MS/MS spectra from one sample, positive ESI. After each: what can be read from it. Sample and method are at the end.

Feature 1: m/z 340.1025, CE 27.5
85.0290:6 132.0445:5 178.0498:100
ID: Ion formula C15H18NO8+; adduct and structure open. (p = 1.00).
Assigned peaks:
  178.0498 = C9H8NO3+ (C6H10O5 lost)
  132.0445 = C8H6NO+
  85.0290 = C4H5O2+

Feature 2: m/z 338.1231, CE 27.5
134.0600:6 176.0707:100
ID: C16H20NO7+; most likely C16H19NO7 as [M+H]+. No structure assigned. (p = 0.98).
Possible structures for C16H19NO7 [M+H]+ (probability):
  Cn1c(=O)cc(OC2OC(CO)C(O)C(O)C2O)c2ccccc21 (in silico) 0.14
  other 0.86
Assigned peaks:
  176.0707 = C10H10NO2+ (C6H10O5 lost)
  134.0600 = C8H8NO+

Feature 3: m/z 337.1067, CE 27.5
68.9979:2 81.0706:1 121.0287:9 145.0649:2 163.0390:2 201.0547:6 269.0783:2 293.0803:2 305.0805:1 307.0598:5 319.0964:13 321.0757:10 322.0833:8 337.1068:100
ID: Ion formula C20H17O5+; adduct and structure open. Likely class: Flavonoids. (p = 1.00).
Assigned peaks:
  337.1068 = precursor
  322.0833 = C19H14O5+•
  321.0757 = C19H13O5+ (CH4 lost)
  319.0964 = C20H15O4+ (H2O lost)
  307.0598 = C18H11O5+ (C2H6 lost)
  305.0805 = C19H13O4+ (CH4O lost)
  293.0803 = C18H13O4+ (C2H4O lost)
  201.0547 = C12H9O3+ (C8H8O2 lost)
  163.0390 = C9H7O3+ (C11H10O2 lost)
  145.0649 = C10H9O+ (C10H8O4 lost)
  121.0287 = C7H5O2+
  81.0706 = C6H9+
  68.9979 = C3HO2+

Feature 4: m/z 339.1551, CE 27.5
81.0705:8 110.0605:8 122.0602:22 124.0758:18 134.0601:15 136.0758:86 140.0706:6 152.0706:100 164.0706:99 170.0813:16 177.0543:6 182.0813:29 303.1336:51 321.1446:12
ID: Ion formula C16H23N2O6+; adduct and structure open. (p = 0.93).
Assigned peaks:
  321.1446 = C16H21N2O5+ (H2O lost)
  303.1336 = C16H19N2O4+ (2 H2O lost)
  182.0813 = C9H12NO3+ (C7H11NO3 lost)
  177.0543 = C10H9O3+ (C6H14N2O3 lost)
  170.0813 = C8H12NO3+ (C8H11NO3 lost)
  164.0706 = C9H10NO2+ (C7H13NO4 lost)
  152.0706 = C8H10NO2+ (C8H13NO4 lost)
  140.0706 = C7H10NO2+ (C9H13NO4 lost)
  136.0758 = C8H10NO+
  134.0601 = C8H8NO+
  124.0758 = C7H10NO+
  122.0602 = C7H8NO+
  110.0605 = C6H8NO+
  81.0705 = C6H9+

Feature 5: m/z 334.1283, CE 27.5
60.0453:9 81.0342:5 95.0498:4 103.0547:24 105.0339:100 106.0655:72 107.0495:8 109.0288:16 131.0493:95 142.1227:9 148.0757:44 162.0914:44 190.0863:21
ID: Ion formula C17H20NO6+; adduct and structure open. (p = 0.96).
Assigned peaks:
  190.0863 = C11H12NO2+ (C6H8O4 lost)
  162.0914 = C10H12NO+ (C7H8O5 lost)
  148.0757 = C9H10NO+ (C8H10O5 lost)
  131.0493 = C9H7O+
  109.0288 = C6H5O2+
  107.0495 = C7H7O+
  106.0655 = C7H8N+
  105.0339 = C7H5O+
  103.0547 = C8H7+
  95.0498 = C6H7O+
  81.0342 = C5H5O+
  60.0453 = C2H6NO+

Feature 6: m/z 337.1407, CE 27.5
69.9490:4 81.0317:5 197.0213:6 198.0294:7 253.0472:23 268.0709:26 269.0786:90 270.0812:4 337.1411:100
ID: C19H22NaO4+; most likely C19H22O4 as [M+Na]+. No structure assigned. (p = 0.98).
Possible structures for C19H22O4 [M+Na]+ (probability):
  CC(C)=CCOc1ccc2ccc(=O)oc2c1CC1OC1(C)C 0.18
  Anisocoumarin E, CC(C)=CCOc1ccc2ccc(=O)oc2c1CC(=O)C(C)C 0.04
  other 0.78
Assigned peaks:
  337.1411 = precursor
  269.0786 = C14H14NaO4+ (C5H8 lost)
  268.0709 = C14H13NaO4+•
  253.0472 = C13H10NaO4+ (C6H12 lost)
  197.0213 = C10H6NaO3+ (C9H16O lost)
  81.0317 = C3H6NaO+

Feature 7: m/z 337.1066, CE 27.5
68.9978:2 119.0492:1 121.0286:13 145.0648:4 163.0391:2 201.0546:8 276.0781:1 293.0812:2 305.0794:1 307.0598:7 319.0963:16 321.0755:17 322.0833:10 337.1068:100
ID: C20H17O5+; most likely C20H16O5 as [M+H]+. No structure assigned. Likely class: Flavonoids. (p = 0.98).
Possible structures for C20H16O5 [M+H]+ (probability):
  atalantoflavone, CC1(C)C=Cc2c(cc(O)c3c(=O)cc(-c4ccc(O)cc4)oc23)O1 0.13
  CC1(C)C=Cc2c(c(O)cc3c(=O)cc(-c4ccc(O)cc4)oc23)O1 (in silico) 0.05
  other 0.82
Assigned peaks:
  337.1068 = precursor
  322.0833 = C19H14O5+•
  321.0755 = C19H13O5+ (CH4 lost)
  319.0963 = C20H15O4+ (H2O lost)
  307.0598 = C18H11O5+ (C2H6 lost)
  293.0812 = C18H13O4+ (C2H4O lost)
  201.0546 = C12H9O3+ (C8H8O2 lost)
  163.0391 = C9H7O3+ (C11H10O2 lost)
  145.0648 = C10H9O+ (C10H8O4 lost)
  121.0286 = C7H5O2+
  119.0492 = C8H7O+
  68.9978 = C3HO2+

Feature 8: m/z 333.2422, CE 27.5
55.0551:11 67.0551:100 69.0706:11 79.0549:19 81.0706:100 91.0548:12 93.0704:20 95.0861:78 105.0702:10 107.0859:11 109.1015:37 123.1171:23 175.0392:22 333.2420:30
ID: Ion formula C21H33O3+; adduct and structure open. (p = 1.00).
Assigned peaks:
  333.2420 = precursor
  123.1171 = C9H15+
  109.1015 = C8H13+
  107.0859 = C8H11+
  105.0702 = C8H9+
  95.0861 = C7H11+
  93.0704 = C7H9+
  91.0548 = C7H7+
  81.0706 = C6H9+
  79.0549 = C6H7+
  69.0706 = C5H9+
  67.0551 = C5H7+
  55.0551 = C4H7+

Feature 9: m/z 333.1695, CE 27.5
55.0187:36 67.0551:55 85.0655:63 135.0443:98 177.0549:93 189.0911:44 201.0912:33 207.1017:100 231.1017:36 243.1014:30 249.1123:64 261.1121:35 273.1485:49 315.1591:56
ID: Ion formula C19H25O5+; adduct and structure open. (p = 1.00).
Assigned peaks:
  315.1591 = C19H23O4+ (H2O lost)
  273.1485 = C17H21O3+ (C2H4O2 lost)
  261.1121 = C15H17O4+ (C4H8O lost)
  249.1123 = C14H17O4+ (C5H8O lost)
  243.1014 = C15H15O3+ (C4H10O2 lost)
  231.1017 = C14H15O3+ (C5H10O2 lost)
  207.1017 = C12H15O3+ (C7H10O2 lost)
  201.0912 = C13H13O2+ (C6H12O3 lost)
  189.0911 = C12H13O2+ (C7H12O3 lost)
  177.0549 = C10H9O3+ (C9H16O2 lost)
  135.0443 = C8H7O2+ (C11H18O3 lost)
  85.0655 = C5H9O+
  67.0551 = C5H7+
  55.0187 = C3H3O+

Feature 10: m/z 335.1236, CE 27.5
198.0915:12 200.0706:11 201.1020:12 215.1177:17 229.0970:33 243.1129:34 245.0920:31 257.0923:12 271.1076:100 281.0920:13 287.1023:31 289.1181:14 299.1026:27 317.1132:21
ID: C16H19N2O6+; most likely C16H18N2O6 as [M+H]+. No structure assigned. (p = 0.83).
Assigned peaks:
  317.1132 = C16H17N2O5+ (H2O lost)
  299.1026 = C16H15N2O4+ (2 H2O lost)
  289.1181 = C15H17N2O4+ (CH2O2 lost)
  287.1023 = C15H15N2O4+ (CH4O2 lost)
  281.0920 = C16H13N2O3+ (3 H2O lost)
  271.1076 = C15H15N2O3+ (CH2O2 + H2O lost)
  257.0923 = C14H13N2O3+ (C2H6O3 lost)
  245.0920 = C13H13N2O3+ (C3H6O3 lost)
  243.1129 = C14H15N2O2+ (C2H4O4 lost)
  229.0970 = C13H13N2O2+ (C3H6O4 lost)
  215.1177 = C13H15N2O+ (C3H4O5 lost)
  201.1020 = C12H13N2O+ (C4H6O5 lost)
  200.0706 = C12H10NO2+ (C4H9NO4 lost)
  198.0915 = C13H12NO+ (C3H7NO5 lost)

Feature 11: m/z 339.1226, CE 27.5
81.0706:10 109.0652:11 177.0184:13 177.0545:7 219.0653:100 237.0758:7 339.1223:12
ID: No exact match. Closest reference: Isobavachromene, CC1(C)C=Cc2c(ccc(C(=O)C=Cc3ccc(O)cc3)c2O)O1 ([M+H]+ 323.1278), shifted by +15.9949 (+O). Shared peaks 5, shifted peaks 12. So [M+H]+ of C20H18O5. Suggests an extra oxygen (hydroxylated or oxidized form). The scaffold is a hypothesis.
Assigned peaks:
  339.1223 = precursor
  219.0653 = C12H11O4+ (C8H8O lost)
  177.0545 = C10H9O3+ (C10H10O2 lost)
  177.0184 = C9H5O4+ (C11H14O lost)
  109.0652 = C7H9O+
  81.0706 = C6H9+

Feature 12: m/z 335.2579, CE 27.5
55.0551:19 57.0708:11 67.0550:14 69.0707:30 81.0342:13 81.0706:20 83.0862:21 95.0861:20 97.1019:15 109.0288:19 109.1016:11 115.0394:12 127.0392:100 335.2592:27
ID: Ion formula C21H35O3+; adduct and structure open. (p = 0.99).
Assigned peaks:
  335.2592 = precursor
  127.0392 = C6H7O3+
  115.0394 = C5H7O3+
  109.1016 = C8H13+
  109.0288 = C6H5O2+
  97.1019 = C7H13+
  95.0861 = C7H11+
  83.0862 = C6H11+
  81.0706 = C6H9+
  81.0342 = C5H5O+
  69.0707 = C5H9+
  67.0550 = C5H7+
  57.0708 = C4H9+
  55.0551 = C4H7+

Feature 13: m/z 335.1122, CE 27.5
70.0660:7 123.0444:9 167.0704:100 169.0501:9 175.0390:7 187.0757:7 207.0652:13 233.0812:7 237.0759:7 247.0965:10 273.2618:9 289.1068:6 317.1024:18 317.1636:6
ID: C17H19O7+; most likely C17H18O7 as [M+H]+. No structure assigned. (p = 0.84).
Assigned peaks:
  317.1024 = C17H17O6+ (H2O lost)
  289.1068 = C16H17O5+ (CH2O2 lost)
  247.0965 = C14H15O4+ (C3H4O3 lost)
  237.0759 = C12H13O5+ (C5H6O2 lost)
  233.0812 = C13H13O4+ (C4H6O3 lost)
  207.0652 = C11H11O4+ (C6H8O3 lost)
  187.0757 = C12H11O2+ (C5H8O5 lost)
  175.0390 = C10H7O3+ (C7H12O4 lost)
  169.0501 = C8H9O4+ (C9H10O3 lost)
  167.0704 = C9H11O3+ (C8H8O4 lost)
  123.0444 = C7H7O2+

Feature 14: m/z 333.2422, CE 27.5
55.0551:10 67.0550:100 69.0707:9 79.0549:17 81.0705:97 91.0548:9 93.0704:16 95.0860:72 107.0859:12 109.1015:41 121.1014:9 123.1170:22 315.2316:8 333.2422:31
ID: Ion formula C21H33O3+; adduct and structure open. (p = 1.00).
Assigned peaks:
  333.2422 = precursor
  315.2316 = C21H31O2+ (H2O lost)
  123.1170 = C9H15+
  121.1014 = C9H13+
  109.1015 = C8H13+
  107.0859 = C8H11+
  95.0860 = C7H11+
  93.0704 = C7H9+
  91.0548 = C7H7+
  81.0705 = C6H9+
  79.0549 = C6H7+
  69.0707 = C5H9+
  67.0550 = C5H7+
  55.0551 = C4H7+

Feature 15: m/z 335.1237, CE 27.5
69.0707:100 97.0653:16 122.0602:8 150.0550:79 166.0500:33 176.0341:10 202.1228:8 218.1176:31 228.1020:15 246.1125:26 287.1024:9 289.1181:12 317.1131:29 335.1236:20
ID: Ion formula C16H19N2O6+; adduct and structure open. (p = 0.95).
Assigned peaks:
  335.1236 = precursor
  317.1131 = C16H17N2O5+ (H2O lost)
  289.1181 = C15H17N2O4+ (CH2O2 lost)
  287.1024 = C15H15N2O4+ (CH4O2 lost)
  246.1125 = C14H16NO3+ (C2H3NO3 lost)
  228.1020 = C14H14NO2+ (C2H5NO4 lost)
  218.1176 = C13H16NO2+ (C3H3NO4 lost)
  202.1228 = C13H16NO+ (C3H3NO5 lost)
  176.0341 = C9H6NO3+ (C7H13NO3 lost)
  166.0500 = C8H8NO3+ (C8H11NO3 lost)
  150.0550 = C8H8NO2+ (C8H11NO4 lost)
  122.0602 = C7H8NO+
  97.0653 = C6H9O+
  69.0707 = C5H9+

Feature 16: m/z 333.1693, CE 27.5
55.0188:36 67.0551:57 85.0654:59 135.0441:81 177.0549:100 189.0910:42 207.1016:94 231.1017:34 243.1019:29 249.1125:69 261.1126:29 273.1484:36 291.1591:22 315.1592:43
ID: Ion formula C19H25O5+; adduct and structure open. (p = 1.00).
Assigned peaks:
  315.1592 = C19H23O4+ (H2O lost)
  291.1591 = C17H23O4+ (C2H2O lost)
  273.1484 = C17H21O3+ (C2H4O2 lost)
  261.1126 = C15H17O4+ (C4H8O lost)
  249.1125 = C14H17O4+ (C5H8O lost)
  243.1019 = C15H15O3+ (C4H10O2 lost)
  231.1017 = C14H15O3+ (C5H10O2 lost)
  207.1016 = C12H15O3+ (C7H10O2 lost)
  189.0910 = C12H13O2+ (C7H12O3 lost)
  177.0549 = C10H9O3+ (C9H16O2 lost)
  135.0441 = C8H7O2+ (C11H18O3 lost)
  85.0654 = C5H9O+
  67.0551 = C5H7+
  55.0188 = C3H3O+

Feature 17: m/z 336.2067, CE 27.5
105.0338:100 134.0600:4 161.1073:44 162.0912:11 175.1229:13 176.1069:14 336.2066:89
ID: C21H26N3O+; most likely C21H25N3O as [M+H]+. No structure assigned. (p = 0.82).
Assigned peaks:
  336.2066 = precursor
  176.1069 = C11H14NO+ (C10H12N2 lost)
  175.1229 = C11H15N2+ (C10H11NO lost)
  162.0912 = C10H12NO+ (C11H14N2 lost)
  161.1073 = C10H13N2+ (C11H13NO lost)
  134.0600 = C8H8NO+
  105.0338 = C7H5O+

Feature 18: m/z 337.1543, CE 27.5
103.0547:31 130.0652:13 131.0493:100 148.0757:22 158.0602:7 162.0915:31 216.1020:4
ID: C20H21N2O3+; most likely C20H20N2O3 as [M+H]+. No structure assigned. (p = 0.86).
Possible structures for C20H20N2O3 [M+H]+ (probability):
  CN(CCC(=O)c1ccccc1NC=O)C(=O)C=Cc1ccccc1 (in silico) 0.21
  other 0.79
Assigned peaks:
  216.1020 = C13H14NO2+ (C7H7NO lost)
  162.0915 = C10H12NO+ (C10H9NO2 lost)
  158.0602 = C10H8NO+ (C10H13NO2 lost)
  148.0757 = C9H10NO+ (C11H11NO2 lost)
  131.0493 = C9H7O+
  130.0652 = C9H8N+
  103.0547 = C8H7+

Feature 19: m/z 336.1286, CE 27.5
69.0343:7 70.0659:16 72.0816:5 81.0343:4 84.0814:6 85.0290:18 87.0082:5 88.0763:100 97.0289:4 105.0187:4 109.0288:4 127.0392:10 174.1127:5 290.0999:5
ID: Tentative composition C13H22NO9+. (p = 0.68).
Assigned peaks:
  174.1127 = C8H16NO3+ (C5H6O6 lost)
  127.0392 = C6H7O3+
  109.0288 = C6H5O2+
  105.0187 = C3H5O4+
  97.0289 = C5H5O2+
  88.0763 = C4H10NO+
  87.0082 = C3H3O3+
  85.0290 = C4H5O2+
  84.0814 = C5H10N+
  81.0343 = C5H5O+
  72.0816 = C4H10N+
  70.0659 = C4H8N+
  69.0343 = C4H5O+

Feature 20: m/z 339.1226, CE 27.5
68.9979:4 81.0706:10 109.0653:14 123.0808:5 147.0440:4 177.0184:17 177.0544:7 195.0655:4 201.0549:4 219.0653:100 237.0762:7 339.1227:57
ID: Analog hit: Isobavachromene | CC1(C)C=Cc2c(ccc(C(=O)C=Cc3ccc(O)cc3)c2O)O1 | [M+H]+ | delta +15.9949 | +O. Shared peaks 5, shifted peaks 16. That gives C20H18O5 ([M+H]+). Suggests an extra oxygen (hydroxylated or oxidized form). The scaffold is a hypothesis.
Assigned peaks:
  339.1227 = precursor
  219.0653 = C12H11O4+ (C8H8O lost)
  201.0549 = C12H9O3+ (C8H10O2 lost)
  177.0544 = C10H9O3+ (C10H10O2 lost)
  177.0184 = C9H5O4+ (C11H14O lost)
  147.0440 = C9H7O2+ (C11H12O3 lost)
  109.0653 = C7H9O+
  81.0706 = C6H9+

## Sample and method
Species named by the depositors: Citrus trifoliata
Acquired on: Q Exactive
Study: Reference metabolome of Citrus trifoliata, several tissues, redundant spectra removed
